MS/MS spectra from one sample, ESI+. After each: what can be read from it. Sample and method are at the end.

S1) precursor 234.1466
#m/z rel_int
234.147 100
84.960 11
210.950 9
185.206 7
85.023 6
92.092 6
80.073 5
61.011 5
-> Unknown. RT 3.7 min.

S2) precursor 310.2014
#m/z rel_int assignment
85.029 100 C4H5O2+
310.201 30 C17H28NO4+ (precursor)
121.102 11 C9H13+
93.070 7 C7H9+
60.082 5 C3H10N+
149.096 4 C10H13O+
79.055 4
251.128 4
107.049 2
144.102 2
86.032 2
167.106 2
81.070 2
55.055 1
125.060 1
131.086 1
107.086 1
67.055 1
203.866 1
211.832 1
221.194 1
-> Level 3: CAR 10:3 | C17H27NO4 | [M+H]+. RT 3.9 min.

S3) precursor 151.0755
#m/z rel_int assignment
107.086 100 C8H11+ loss of CO2
105.070 14 C8H9+ loss of CH2O2
91.055 10 C7H7+ loss of C2H4O2
151.076 10 C9H11O2+ (precursor)
109.065 7 C7H9O+ loss of C2H2O
108.089 6
133.065 5 C9H9O+ loss of H2O
79.055 4 C6H7+ loss of C3H4O2
68.943 3
95.050 3
123.045 3
128.020 3
122.019 3
107.960 2
92.901 2
50.952 1
72.065 1
-> Likely formula C9H10O2 ([M+H]+, ion C9H11O2+). Likely class: Benzene and substituted derivatives. RT 4.2 min.
Chance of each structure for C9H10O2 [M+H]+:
  3,4-Dimethylbenzoic acid, Cc1ccc(C(=O)O)cc1C (23%)
  Hydrocinnamic acid, O=C(O)CCc1ccccc1 (9%)
  3,5-dimethylbenzoic acid, Cc1cc(C)cc(C(=O)O)c1 (8%)
  2,3-dimethylbenzoic acid, Cc1cccc(C(=O)O)c1C (7%)
  2,4-dimethylbenzoic acid, Cc1ccc(C(=O)O)c(C)c1 (5%)
  something else (48%)

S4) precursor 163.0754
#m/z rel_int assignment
105.034 100 C7H5O+ loss of C3H6O
113.964 35
163.075 23 C10H11O2+ (precursor)
131.975 22
72.938 12
139.982 7
140.030 5
106.037 5
90.948 4
116.966 3
154.991 2
95.050 2
108.959 2
55.935 1
125.961 1
71.930 1
-> Composition C10H11O2+; not identified further. RT 4.2 min.
Chance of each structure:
  Benzoylacetone, CC(=O)CC(=O)c1ccccc1 as [M+H]+ (30%)
  Allyl benzoate, C=CCOC(=O)c1ccccc1 as [M+H]+ (6%)
  2-hydroxypropyl benzoate, CC(O)COC(=O)c1ccccc1 as [M+H-H2O]+ (5%)
  3-hydroxypropyl benzoate, O=C(OCCCO)c1ccccc1 as [M+H-H2O]+ (3%)
  something else (56%)

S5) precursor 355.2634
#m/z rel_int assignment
355.263 100 C24H35O2+ (precursor)
133.102 11 C10H13+
241.195 10 C18H25+
159.117 10 C12H15+
105.071 9 C8H9+
145.101 8 C11H13+
107.086 8 C8H11+
213.164 8 C16H21+
309.259 8 C23H33+ loss of CH2O2
227.180 7 C17H23+
81.070 7 C6H9+
119.086 7 C9H11+
95.086 7 C7H11+
93.071 6 C7H9+
215.179 6 C16H23+
101.060 6 C5H9O2+
-> Composition C24H35O2+; not identified further. Likely class: Steroids and steroid derivatives. RT 4.3 min.

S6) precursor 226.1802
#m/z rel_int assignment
226.180 100 C13H24NO2+ (precursor)
180.175 78 C12H22N+ loss of CH2O2
163.148 38 C12H19+ loss of CH5NO2
83.086 31 C6H11+
81.071 30 C6H9+
95.086 26 C7H11+
121.101 22 C9H13+
97.102 22 C7H13+
107.086 21 C8H11+
69.071 14 C5H9+
93.070 13 C7H9+
67.055 11 C5H7+
173.133 10
55.055 10 C4H7+
57.071 10 C4H9+
124.112 9 C8H14N+
181.159 9 C12H21O+ loss of CH3NO
97.065 9 C6H9O+
198.186 8
208.170 8
109.101 8 C8H13+
90.977 7
-> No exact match. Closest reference: FA 13:1;O2 ([M+H-H2O]+ 227.1642), shifted by -0.9840 (+HN -O). Ion formula C13H24NO2+. Most simply O replaced by NH (such as acid to amide), position undetermined. The formula is firmer than the structure. RT 4.3 min.

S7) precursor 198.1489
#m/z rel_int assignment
198.149 100 C11H20NO2+ (precursor)
135.117 91 C10H15+ loss of CH5NO2
152.143 79 C10H18N+ loss of CH2O2
69.071 68 C5H9+
153.128 37 C10H17O+ loss of CH3NO
107.086 35 C8H11+ loss of C3H9NO2
97.065 33 C6H9O+
83.086 31 C6H11+
81.070 28 C6H9+
93.070 27 C7H9+
95.086 25 C7H11+
100.076 23 C5H10NO+ loss of C6H10O
163.148 22
114.092 20 C6H12NO+ loss of C5H8O
97.102 18 C7H13+
111.081 17 C7H11O+ loss of C4H9NO
181.159 16
67.055 16 C5H7+
111.117 16 C8H15+ loss of C3H5NO2
170.154 16 C10H20NO+ loss of CO
121.101 16 C9H13+ loss of C2H7NO2
57.071 15 C4H9+
-> Composition C11H20NO2+; not identified further. RT 4.3 min.

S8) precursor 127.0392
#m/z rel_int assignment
99.045 100 C5H7O2+ loss of CO
84.960 67
81.034 54 C5H5O+ loss of CH2O2
53.039 33 C4H5+ loss of C2H2O3
102.971 16
116.973 11
120.981 9
67.935 8
118.968 7
127.039 7 C6H7O3+ (precursor)
56.966 7
71.050 6 C4H7O+ loss of C2O2
57.936 6
85.964 5
55.019 4
100.048 3
103.957 3
82.037 3
82.066 2
59.931 2
109.029 2
57.034 2
-> Composition C6H7O3+; not identified further. RT 4.4 min.

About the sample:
Organism or sample type: Rattus norvegicus
Acquired on: Q Exactive
Material: blood plasma
Time: time point 4
Treatment: control diet
Method: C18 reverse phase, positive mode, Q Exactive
Strain: Sprague Dawley
Latitude and longitude as deposited: 42.06 N, 87.67 W
Sleep: sleep deprivation
Extract: methanol-water methanol-water (4:1)
Title: ONR Primary - Stool and Plasma
